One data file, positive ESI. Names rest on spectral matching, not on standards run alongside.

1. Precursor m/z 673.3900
strong (>30%): 211.144 [C11H19N2O2+] 183.150 [C10H19N2O+] 86.097 [C5H12N+] 70.066 [C4H8N+]
medium (5-30%): 463.253 [C18H35N6O8+] 376.225 [C20H30N3O4+] 298.176 [C14H24N3O4+] 185.093 [C8H13N2O3+] 157.097 [C7H13N2O2+] 120.081 [C8H10N+] 110.072 [C5H8N3+] 84.081 [C5H10N+] 84.045 [C4H6NO+] 72.081 [C4H10N+]
Interpretation: Ion C34H53N6O8+, likely [M+H]+ of C34H52N6O8; structure open. Observed at 4.5 min.

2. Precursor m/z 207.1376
strong (>30%): 207.139 [C13H19O2+ precursor] 171.117 [C13H15+ (loss of 2 H2O)] 147.117 [C11H15+ (loss of C2H4O2)] 93.070 [C7H9+ (loss of C6H10O2)] 91.054 [C7H7+ (loss of C6H12O2)]
medium (5-30%): 189.128 [C13H17O+ (loss of H2O)] 161.133 [C12H17+ (loss of CH2O2)] 119.086 [C9H11+ (loss of C4H8O2)] 115.964 107.086 [C8H11+ (loss of C5H8O2)] 105.070 [C8H9+ (loss of C5H10O2)] 81.070 [C6H9+ (loss of C7H10O2)] 79.054 [C6H7+ (loss of C7H12O2)] 67.055 [C5H7+ (loss of C8H12O2)]
Interpretation: Composition C13H19O2+; not identified further. Observed at 5.0 min.

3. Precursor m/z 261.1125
strong (>30%): 261.111 [C15H17O4+ precursor] 243.102 [C15H15O3+ (loss of H2O)] 175.039 [C10H7O3+ (loss of C5H10O)] 113.060 [C6H9O2+ (loss of C9H8O2)]
medium (5-30%): 225.091 [C15H13O2+ (loss of 2 H2O)] 215.107 [C14H15O2+ (loss of CH2O2)] 205.050 [C11H9O4+ (loss of C4H8)] 199.112 [C14H15O+ (loss of CH2O3)] 181.102 [C14H13+ (loss of CH4O4)] 166.078 [C13H10+•] 133.065 [C9H9O+ (loss of C6H8O3)] 131.050 [C9H7O+ (loss of C6H10O3)] 95.049 [C6H7O+ (loss of C9H10O3)] 85.065 [C5H9O+ (loss of C10H8O3)]
Interpretation: Composition C15H17O4+; not identified further. Observed at 3.6 min.

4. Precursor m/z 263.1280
strong (>30%): 263.128 [C15H19O4+ precursor] 217.123 [C14H17O2+ (loss of CH2O2)] 139.075 [C8H11O2+ (loss of C7H8O2)] 127.076 [C7H11O2+ (loss of C8H8O2)] 111.081 [C7H11O+ (loss of C8H8O3)] 93.070 [C7H9+ (loss of C8H10O4)] 91.054 [C7H7+ (loss of C8H12O4)]
medium (5-30%): 137.060 [C8H9O2+ (loss of C7H10O2)] 125.060 [C7H9O2+ (loss of C8H10O2)] 123.044 [C7H7O2+ (loss of C8H12O2)] 107.049 [C7H7O+ (loss of C8H12O3)] 83.086 [C6H11+ (loss of C9H8O4)] 79.054 [C6H7+ (loss of C9H12O4)] 55.018 [C3H3O+]
Interpretation: Formula only (level 4): ion C15H19O4+; adduct uncertain. Observed at 3.5 min.

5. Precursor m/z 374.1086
strong (>30%): 198.076 [C9H12NO4+ (loss of C6H8O6)] 124.040 [C6H6NO2+]
medium (5-30%): 374.109 [C15H20NO10+ precursor] 180.066 [C9H10NO3+ (loss of C6H10O7)] 141.018 [C6H5O4+] 106.029 [C6H4NO+] 86.097 [C5H12N+] 85.029 [C4H5O2+] 72.081 [C4H10N+]
weak (<5%): 199.080 147.076 113.024 73.029 70.065
Interpretation: Ion C15H20NO10+, likely [M+H]+ of C15H19NO10; structure open. Likely class: Organooxygen compounds. Observed at 0.5 min.
Structure candidates for C15H19NO10 [M+H]+, most likely first: O=C(OCC(O)COC1OC(C(=O)O)C(O)C(O)C1O)c1cccnc1 (in silico) 15%; O=C(OCC(CO)OC1OC(C(=O)O)C(O)C(O)C1O)c1cccnc1 (in silico) 6%; something else 79%

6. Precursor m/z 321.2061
strong (>30%): 289.180 [C18H25O3+ (loss of CH4O)]
medium (5-30%): 321.206 [C19H29O4+ precursor] 233.154 [C15H21O2+ (loss of C4H8O2)] 161.096 [C11H13O+ (loss of C8H16O3)] 135.081 [C9H11O+ (loss of C10H18O3)] 125.060 [C7H9O2+ (loss of C12H20O2)] 119.086 [C9H11+] 111.044 [C6H7O2+] 109.065 [C7H9O+] 93.070 [C7H9+] 83.049 [C5H7O+] 81.070 [C6H9+] 67.055 [C5H7+] 57.034 [C3H5O+]
Interpretation: Composition C19H29O4+; not identified further. Observed at 5.8 min.
Structure candidates for C19H28O4 [M+H]+, most likely first: CCC(=O)C=CC1=C(CCCCCCCC(=O)OC)C(=O)CC1 11%; CCC1=C(C=CC(=O)CCCCCCCC(=O)OC)CCC1=O 8%; something else 81%

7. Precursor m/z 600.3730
strong (>30%): 353.183 [C16H25N4O5+] 257.125 240.098 [C10H14N3O4+] 239.115 [C10H15N4O3+] 146.093 [C5H12N3O2+] 129.066 [C5H9N2O2+] 128.082 [C5H10N3O+] 86.097 [C5H12N+] 84.045 [C4H6NO+] 72.081 [C4H10N+]
medium (5-30%): 370.209 [C16H28N5O5+] 352.199 211.120 [C9H15N4O2+] 101.071 [C4H9N2O+]
Interpretation: Ion C27H50N7O8+, likely [M+H]+ of C27H49N7O8; structure open. Likely class: Carboxylic acids and derivatives. Observed at 3.1 min.

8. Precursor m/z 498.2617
strong (>30%): 498.260 [C27H36N3O6+ precursor] 322.213 [C17H28N3O3+ (loss of C10H8O3)] 234.113 [C13H16NO3+] 177.055 [C10H9O3+]
medium (5-30%): 305.185 [C17H25N2O3+ (loss of C10H11NO3)] 304.200 145.028 [C9H5O2+] 86.097 [C5H12N+] 84.081 [C5H10N+] 72.081 [C4H10N+] 70.065 [C4H8N+]
weak (<5%): 251.140 [C13H19N2O3+] 233.129 [C13H17N2O2+] 129.102 [C6H13N2O+]
Interpretation: Ion C27H36N3O6+, likely [M+H]+ of C27H35N3O6; structure open. Likely class: Cinnamic acids and derivatives. Observed at 3.1 min.
Structure candidates for C27H35N3O6 [M+H]+, most likely first: COc1cc(C=CC(=O)NCCCN(CCCCN)C(=O)C=Cc2ccc(O)c(OC)c2)ccc1O 29%; Di-feruloyl-spermidine, COc1cc(C=CC(=O)NCCCCNCCCNC(=O)C=Cc2ccc(O)c(OC)c2)ccc1O 17%; COc1cc(C=CC(=O)NCCCCN(CCCN)C(=O)C=Cc2ccc(O)c(OC)c2)ccc1O 5%; something else 49%

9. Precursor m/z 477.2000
strong (>30%): 477.200 [C25H30N2NaO6+ precursor] 130.065 [C9H8N+]
medium (5-30%): 292.862 248.837 154.041 [C11H6O+•] 89.060 86.097 [C5H12N+] 70.066 [C4H8N+]
Interpretation: Ion C25H30N2NaO6+, likely [M+Na]+ of C25H30N2O6; structure open. Likely class: Cinnamic acids and derivatives. This ion alone may not settle the call. Observed at 3.9 min.

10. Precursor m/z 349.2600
strong (>30%): 349.260 [C19H33N4O2+ precursor] 275.176 [C16H23N2O2+ (loss of C3H10N2)] 204.102 [C12H14NO2+ (loss of C7H19N3)] 147.044 [C9H7O2+] 129.139 [C7H17N2+] 112.112 [C7H14N+]
medium (5-30%): 86.096 [C5H12N+] 84.081 [C5H10N+] 72.081 [C4H10N+] 70.065 [C4H8N+]
weak (<5%): 183.838 84.045 [C4H6NO+] 69.070 [C5H9+] 58.066 [C3H8N+]
Interpretation: Ion C19H33N4O2+, likely [M+H]+ of C19H32N4O2; structure open. Observed at 2.7 min.
Structure candidates for C19H32N4O2 [M+H]+, most likely first: NCCCNCCCCNCCCNC(=O)C=Cc1ccc(O)cc1 (in silico) 19%; NCCCNCCCCNCCCNC(=O)C=Cc1cccc(O)c1 13%; something else 68%

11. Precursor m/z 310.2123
strong (>30%): 156.077 [C6H10N3O2+ from *NC(Cc1c[nH]cn1)C(=O)O] 110.071 [C5H8N3+ histidine immonium]
medium (5-30%): 310.211 [C16H28N3O3+ precursor] 264.207 [C15H26N3O+ (loss of CH2O2)] 245.104 156.011 108.045 [C6H6NO+] 81.070 [C6H9+]
weak (<5%): 196.005 121.102 107.085 93.070 67.055 57.070
Interpretation: C10:0 N-Acyl Histidine, C16H27N3O3, [M+H]+, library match (level 2). SMILES CCCCCCCCCC(=O)NC(Cc1c[nH]cn1)C(=O)O Isomers are not excluded. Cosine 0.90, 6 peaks. Observed at 4.1 min.

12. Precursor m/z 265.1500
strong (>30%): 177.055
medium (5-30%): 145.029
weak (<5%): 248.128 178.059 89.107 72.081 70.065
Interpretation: No annotation. Observed at 3.8 min.

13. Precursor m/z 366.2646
strong (>30%): 366.266 [C21H36NO4+ precursor] 307.226 [C19H31O3+ (loss of C2H5NO)] 306.243 [C19H32NO2+ (loss of C2H4O2)] 292.227 [C18H30NO2+ (loss of C3H6O2)]
medium (5-30%): 324.254 [C19H34NO3+ (loss of C2H2O)] 275.201 [C18H27O2+ (loss of C3H9NO2)] 235.131 196.112 [C14H14N+ (loss of C7H22O4)] 149.012 125.096 [C8H13O+] 107.086 [C8H11+] 97.101 [C7H13+] 95.086 [C7H11+] 81.070 [C6H9+]
Interpretation: Composition C21H36NO4+; not identified further. Observed at 7.0 min.

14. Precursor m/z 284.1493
strong (>30%): 266.139 [C14H20NO4+ (loss of H2O)] 105.070 [C8H9+ (loss of C6H13NO5)]
medium (5-30%): 248.128 [C14H18NO3+ (loss of 2 H2O)] 134.097 [C9H12N+ (loss of C5H10O5)]
weak (<5%): 284.150 [C14H22NO5+ precursor] 267.141 188.069 84.045 [C4H6NO+]
Interpretation: Ion C14H22NO5+, likely [M+H]+ of C14H21NO5; structure open. Observed at 0.7 min.
Structure candidates for C14H21NO5 [M+H]+, most likely first: 3,4,5,6-tetrahydroxy-2-(2-phenylethylamino)hexanal, O=CC(NCCc1ccccc1)C(O)C(O)C(O)CO 14%; OCC1OC(O)(CNCCc2ccccc2)C(O)C1O (in silico) 5%; OC1COC(O)(CNCCc2ccccc2)C(O)C1O (in silico) 5%; OCC1(O)OC(CNCCc2ccccc2)C(O)C1O 3%; something else 73%

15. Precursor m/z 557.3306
strong (>30%): 316.187 [C14H26N3O5+] 185.093 [C8H13N2O3+] 86.097 [C5H12N+] 70.066 [C4H8N+]
medium (5-30%): 242.151 [C11H20N3O3+] 225.124 [C11H17N2O3+] 219.134 157.098 [C7H13N2O2+] 131.118 [C6H15N2O+]
weak (<5%): 545.905 317.189 129.102 [C6H13N2O+] 110.071 [C5H8N3+] 84.081 [C5H10N+]
Interpretation: Ion C25H45N6O8+, likely [M+H]+ of C25H44N6O8; structure open. Observed at 2.7 min.

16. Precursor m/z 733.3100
strong (>30%): 335.167
medium (5-30%): 571.256 409.202 336.169 334.161 333.149 104.107 [C5H14NO+] 86.097 [C5H12N+] 70.066 [C4H8N+]
weak (<5%): 279.011 255.067 210.841 188.986 59.050
Interpretation: The ion is best explained as C28H54N4O14PS+. Observed at 6.0 min.

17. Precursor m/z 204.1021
strong (>30%): 204.102 [C12H14NO2+ precursor] 147.044 [C9H7O2+ (loss of C3H7N)]
weak (<5%): 188.071 146.060 120.081 86.096
Interpretation: Composition C12H14NO2+; not identified further. Observed at 3.0 min.

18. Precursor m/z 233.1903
strong (>30%): 233.191 [C16H25O+ precursor]
medium (5-30%): 217.159 [C15H21O+ (loss of CH4)] 121.101 [C9H13+ (loss of C7H12O)] 95.086 [C7H11+ (loss of C9H14O)] 81.070 [C6H9+ (loss of C10H16O)]
weak (<5%): 149.132 [C11H17+ (loss of C5H8O)] 137.132 [C10H17+ (loss of C6H8O)] 135.117 [C10H15+ (loss of C6H10O)] 123.117 [C9H15+ (loss of C7H10O)] 109.101 [C8H13+ (loss of C8H12O)] 93.070 [C7H9+ (loss of C9H16O)] 69.070 [C5H9+ (loss of C11H16O)] 67.055 [C5H7+ (loss of C11H18O)] 57.070 [C4H9+ (loss of C12H16O)]
Interpretation: Composition C16H25O+; not identified further. Observed at 6.9 min.
Structure candidates for C16H24O [M+H]+, most likely first: 1-(2,6,6-Trimethyl-2-cyclohexen-1-yl)-1,6-heptadien-3-one, C=CCCC(=O)C=CC1C(C)=CCCC1(C)C 7%; 2,6-ditert-butyl-4-ethenylphenol, C=Cc1cc(C(C)(C)C)c(O)c(C(C)(C)C)c1 5%; something else 88%

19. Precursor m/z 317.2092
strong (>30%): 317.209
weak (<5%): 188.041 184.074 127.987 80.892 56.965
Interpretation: Unassigned. Observed at 6.5 min.

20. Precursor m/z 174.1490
strong (>30%): 174.149 [C9H20NO2+ precursor]
medium (5-30%): 158.060 132.958 116.071 [C5H10NO2+ (loss of C4H10)] 70.065 [C4H8N+ (loss of C5H12O2)] 60.081 [C3H10N+ (loss of C6H10O2)] 60.056 58.066 [C3H8N+ (loss of C6H12O2)]
weak (<5%): 158.093 150.969 130.098 130.065 69.070 [C5H9+ (loss of C4H11NO2)] 59.073
Interpretation: Composition C9H20NO2+; not identified further. Observed at 0.5 min.

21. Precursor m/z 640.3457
strong (>30%): 337.274 [C21H37O3+] 188.092 [C8H14NO4+] 122.060 [C7H8NO+]
medium (5-30%): 556.303 [C28H47NO8P+ (loss of CH8O4)] 538.295 [C28H45NO7P+ (loss of CH10O5)] 220.037 [C7H11NO5P+] 170.081 [C8H12NO3+] 152.071 [C8H10NO2+] 140.071 [C7H10NO2+] 106.065 [C7H8N+] 95.086 [C7H11+] 81.070 [C6H9+] 69.070 [C5H9+] 67.055 [C5H7+]
Interpretation: Ion C29H55NO12P+, likely [M+H]+ of C29H54NO12P; structure open. Observed at 5.9 min.
Structure candidates for C29H54NO12P [M+H]+, most likely first: CCCCCC=CCC=CCCCCCCCC(=O)OCC(O)COP(=O)(O)OCCNCC1(O)OCC(O)C(O)C1O 39%; CCCCCC=CCC=CCCCCCCCC(=O)OC(CO)COP(=O)(O)OCCNCC1(O)OCC(O)C(O)C1O 27%; Hexosyl LPE 18:2, CCCCCC=CCC=CCCCCCCCC(=O)OC(CO)COP(=O)(O)OCCNC1OC(CO)C(O)C(O)C1O 6%; something else 28%

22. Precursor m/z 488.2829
strong (>30%): 488.284 [C20H38N7O7+ precursor] 175.119 [C6H15N4O2+] 145.050 [C6H9O4+] 86.097 [C5H12N+] 85.029 [C4H5O2+]
medium (5-30%): 201.087 [C8H13N2O4+] 173.093 [C7H13N2O3+] 158.093 [C6H12N3O2+] 157.134 [C8H17N2O+] 156.113 [C7H14N3O+] 127.039 [C6H7O3+] 97.029 [C5H5O2+] 86.032 70.065 [C4H8N+]
Interpretation: Ion C20H38N7O7+, likely [M+H]+ of C20H37N7O7; structure open. Observed at 0.5 min.

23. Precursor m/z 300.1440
strong (>30%): 282.134 [C14H20NO5+ (loss of H2O)] 121.065 [C8H9O+ (loss of C6H13NO5)]
medium (5-30%): 300.144 [C14H22NO6+ precursor] 283.137 264.123 [C14H18NO4+ (loss of 2 H2O)] 162.076 [C6H12NO4+ (loss of C8H10O2)] 150.092 [C9H12NO+ (loss of C5H10O5)]
weak (<5%): 144.066 [C6H10NO3+ (loss of C8H12O3)] 122.068 93.070
Interpretation: Ion C14H22NO6+, likely [M+H]+ of C14H21NO6; structure open. Observed at 0.4 min.
Structure candidates for C14H21NO6 [M+H]+, most likely first: Oc1ccc(CCNCC2(O)OCC(O)C(O)C2O)cc1 (in silico) 6%; OCC1OC(O)(CNCCc2ccc(O)cc2)C(O)C1O (in silico) 5%; something else 89%

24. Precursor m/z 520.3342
strong (>30%): 133.086 [C6H13O3+] 89.060 [C4H9O2+]
medium (5-30%): 503.309 [C22H47O12+ (loss of NH3)] 177.113 [C8H17O4+] 87.044 [C4H7O2+] 86.097 70.065
weak (<5%): 129.102 120.081 84.045 72.081
Interpretation: Composition C22H50NO12+; not identified further. Observed at 2.9 min.

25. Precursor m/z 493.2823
strong (>30%): 493.282 [C28H37N4O4+ precursor] 251.071 [C16H11O3+]
medium (5-30%): 348.123 [C21H18NO4+ (loss of C7H19N3)] 322.144 [C20H20NO3+ (loss of C8H17N3O)] 265.086 [C17H13O3+] 229.203 [C11H25N4O+] 214.192 [C11H24N3O+] 169.134 [C9H17N2O+] 155.118 [C8H15N2O+] 129.139 [C7H17N2+] 112.112 [C7H14N+] 100.076 [C5H10NO+] 98.097 [C6H12N+] 84.081 [C5H10N+]
Interpretation: Ion C28H37N4O4+, likely [M+H]+ of C28H36N4O4; structure open. Observed at 2.5 min.
Structure candidates for C28H36N4O4 [M+H]+, most likely first: O=C1C2c3cc(ccc3OC2c2ccc(O)cc2)C2CC(O)=NCCCN1CCCCNCCCN2 28%; O=C1CC2NCCCNCCCCN(CCCN1)C(=O)C=Cc1ccc(O)c(c1)Oc1ccc2cc1 17%; O=C1CC2NCCCCNCCCN(CCCN1)C(=O)C1c3cc2ccc3OC1c1ccc(O)cc1 5%; O=C1CC2NCCCNCCCCN(CCCN1)C(=O)C1c3c(cccc32)OC1c1ccc(O)cc1 4%; something else 46%

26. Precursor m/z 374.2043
strong (>30%): 243.110 [C9H15N4O4+ (loss of C6H13NO2)] 226.082 [C9H12N3O4+ (loss of C6H16N2O2)] 209.056 198.077 132.077 [C4H10N3O2+] 87.055 [C3H7N2O+] 86.097 [C5H12N+]
medium (5-30%): 339.167 [C15H23N4O5+ (loss of H2O + NH3)] 294.145 [C14H20N3O4+ (loss of CH8N2O2)] 277.119 [C14H17N2O4+ (loss of CH11N3O2)] 124.040 [C6H6NO2+] 115.050 [C4H7N2O2+] 84.045 [C4H6NO+] 70.066 [C4H8N+]
Interpretation: Ion C15H28N5O6+, likely [M+H]+ of C15H27N5O6; structure open. Observed at 0.6 min.
Structure candidates for C15H27N5O6 [M+H]+, most likely first: Asn-Gln-Ile, CCC(C)C(NC(=O)C(CCC(N)=O)NC(=O)C(N)CC(N)=O)C(=O)O 21%; Asn-Gln-Leu, CC(C)CC(NC(=O)C(CCC(N)=O)NC(=O)C(N)CC(N)=O)C(=O)O 7%; something else 72%

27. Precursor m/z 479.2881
strong (>30%): 157.134 [C8H17N2O+] 86.097 [C5H12N+]
medium (5-30%): 295.165 [C15H23N2O4+ (loss of C9H16N2O2)] 185.129 [C9H17N2O2+] 182.082 [C9H12NO3+] 70.066 [C4H8N+]
weak (<5%): 298.211 [C15H28N3O3+ (loss of C9H11NO3)] 136.076 [C8H10NO+] 110.071 84.081 84.044 72.081
Interpretation: Ion C24H39N4O6+, likely [M+H]+ of C24H38N4O6; structure open. Observed at 2.9 min.
Structure candidates for C24H38N4O6 [M+H]+, most likely first: CCC(C)C(NC(=O)C(C)N)C(=O)NC(C(=O)NC(Cc1ccc(O)cc1)C(=O)O)C(C)CC (in silico) 7%; CCC(C)C(NC(=O)C(C)N)C(=O)NC(CC(C)C)C(=O)NC(Cc1ccc(O)cc1)C(=O)O (in silico) 3%; something else 90%

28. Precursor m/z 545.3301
strong (>30%): 185.129 [C9H17N2O2+] 157.134 [C8H17N2O+] 101.071 [C4H9N2O+] 86.097 [C5H12N+] 84.045 [C4H6NO+]
medium (5-30%): 343.198 [C15H27N4O5+] 326.172 [C15H24N3O5+] 313.186 230.113 [C9H16N3O4+] 213.088 212.103 [C9H14N3O3+] 132.102 [C6H14NO2+] 72.081 [C4H10N+] 70.066 [C4H8N+]
Interpretation: Ion C24H45N6O8+, likely [M+H]+ of C24H44N6O8; structure open. Observed at 2.7 min.

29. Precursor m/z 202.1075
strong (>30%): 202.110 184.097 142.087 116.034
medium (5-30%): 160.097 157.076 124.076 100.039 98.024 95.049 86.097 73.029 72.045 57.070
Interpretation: No confident match or formula. Observed at 0.6 min.

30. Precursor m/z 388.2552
strong (>30%): 133.086 [C6H13O3+] 89.060 [C4H9O2+]
medium (5-30%): 371.226 [C16H35O9+ (loss of NH3)] 177.112 [C8H17O4+] 86.097 84.045 70.065
weak (<5%): 120.081 110.071 102.055 87.044 84.081 72.081
Interpretation: Composition C16H38NO9+; not identified further. Likely class: Organooxygen compounds. Observed at 2.5 min.

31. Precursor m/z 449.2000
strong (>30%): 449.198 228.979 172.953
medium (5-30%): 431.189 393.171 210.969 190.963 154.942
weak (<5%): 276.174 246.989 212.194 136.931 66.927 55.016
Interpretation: Unassigned. Observed at 6.2 min.

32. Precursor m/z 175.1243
strong (>30%): 175.123 [C11H15N2+ precursor] 148.112 [C10H14N+ (loss of HCN)]
medium (5-30%): 158.097 [C11H12N+ (loss of NH3)] 150.969 132.958 116.071 94.065 [C6H8N+ (loss of C5H7N)] 70.066 [C4H8N+ (loss of C7H7N)] 60.056
weak (<5%): 160.100 158.061 151.938 130.098 130.065 [C9H8N+ (loss of C2H7N)]
Interpretation: Composition C11H15N2+; not identified further. Observed at 0.7 min.

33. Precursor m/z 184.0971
strong (>30%): 184.097 [C9H14NO3+ precursor] 124.076 [C7H10NO+ (loss of C2H4O2)] 86.097 [C5H12N+ (loss of C4H2O3)]
medium (5-30%): 178.970 166.087 [C9H12NO2+ (loss of H2O)] 142.087 [C7H12NO2+ (loss of C2H2O)] 113.060 [C6H9O2+ (loss of C3H5NO)] 95.049 [C6H7O+ (loss of C3H7NO2)]
weak (<5%): 166.051 131.070 96.081 84.081 [C5H10N+ (loss of C4H4O3)] 67.055 57.070
Interpretation: Composition C9H14NO3+; not identified further. Observed at 0.6 min.

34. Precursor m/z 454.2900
strong (>30%): 313.274 [C19H37O3+ (loss of C2H8NO4P)]
medium (5-30%): 314.277 95.086 [C7H11+] 85.101 [C6H13+] 83.086 [C6H11+] 81.070 [C6H9+] 71.086 [C5H11+] 62.061 [C2H8NO+] 57.070 [C4H9+]
weak (<5%): 282.279 [C18H36NO+ (loss of C3H9O6P)] 172.952 109.101 [C8H13+] 69.070 [C5H9+] 57.034 [C3H5O+]
Interpretation: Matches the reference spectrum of LPE 16:0: C21H44NO7P, ion [M+H]+. Branching and the place of the chain on the backbone are not determined. Observed at 6.1 min.

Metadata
Source: Mus musculus
Acquired on: Q Exactive
Sample metadata: material: stomach; extract: methanol-water (1:1); method: reverse phase C18, positive ESI, Q Exactive
Study: ABX 3D Mouse Plates 1-16
Tags: 3DMouse
Repository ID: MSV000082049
